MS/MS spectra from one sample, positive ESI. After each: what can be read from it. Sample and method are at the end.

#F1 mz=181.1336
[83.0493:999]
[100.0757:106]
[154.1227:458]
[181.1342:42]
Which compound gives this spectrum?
The ion is C10H17N2O+. Estimated probability 1.00. Retention 2.7 min.
Peaks:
- 83.0493 C5H7O+
- 100.0757 C5H10NO+
- 154.1227 C9H16NO+
- 181.1342 precursor
Ranked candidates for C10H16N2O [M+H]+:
- 0.13 CC(C)C(C#N)NC(=O)C1(C)CC1
- 0.03 N-[(1S)-1-cyano-2-methylpropyl]-2-methylbut-2-enamide, CC=C(C)C(=O)NC(C#N)C(C)C
- 0.84 other

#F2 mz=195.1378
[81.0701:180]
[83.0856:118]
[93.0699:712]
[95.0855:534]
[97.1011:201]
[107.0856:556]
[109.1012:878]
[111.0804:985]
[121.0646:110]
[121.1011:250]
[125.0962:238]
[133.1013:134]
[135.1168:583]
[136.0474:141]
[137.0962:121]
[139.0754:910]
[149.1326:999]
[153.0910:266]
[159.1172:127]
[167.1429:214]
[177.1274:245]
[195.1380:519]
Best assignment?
The ion is C12H19O2+. Estimated probability 1.00. Retention 2.8 min.
Peaks:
- 81.0701 C6H9+
- 83.0856 C6H11+
- 93.0699 C7H9+
- 95.0855 C7H11+
- 97.1011 C7H13+
- 107.0856 C8H11+
- 109.1012 C8H13+
- 111.0804 C7H11O+
- 121.0646 C8H9O+
- 121.1011 C9H13+
- 125.0962 C8H13O+
- 133.1013 C10H13+
- 135.1168 C10H15+
- 137.0962 C9H13O+
- 139.0754 C8H11O2+
- 149.1326 C11H17+
- 153.0910 C9H13O2+
- 159.1172 C12H15+
- 167.1429 C11H19O+
- 177.1274 C12H17O+
- 195.1380 precursor

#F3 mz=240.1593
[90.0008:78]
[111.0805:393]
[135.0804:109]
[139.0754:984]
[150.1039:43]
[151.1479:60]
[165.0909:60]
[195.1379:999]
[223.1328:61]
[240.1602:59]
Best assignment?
Ion formula probably C13H22NO3+. Estimated probability 0.72. Retention 2.8 min.
Peaks:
- 111.0805 C7H11O+
- 135.0804 C9H11O+
- 139.0754 C8H11O2+
- 151.1479 C11H19+
- 165.0909 C10H13O2+
- 195.1379 C12H19O2+
- 223.1328 C13H19O3+
- 240.1602 precursor

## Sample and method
Organism: Homo sapiens
MS platform: Q Exactive
Study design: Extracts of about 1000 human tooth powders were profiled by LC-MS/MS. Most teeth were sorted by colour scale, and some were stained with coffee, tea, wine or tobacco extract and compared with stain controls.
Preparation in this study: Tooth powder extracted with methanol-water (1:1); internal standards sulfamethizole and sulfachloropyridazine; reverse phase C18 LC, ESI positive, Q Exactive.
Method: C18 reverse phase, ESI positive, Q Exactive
Material: tooth powder
Extract: methanol-water (1:1)
Clinical group: no disease reported
Study: phase2 1000 teeth
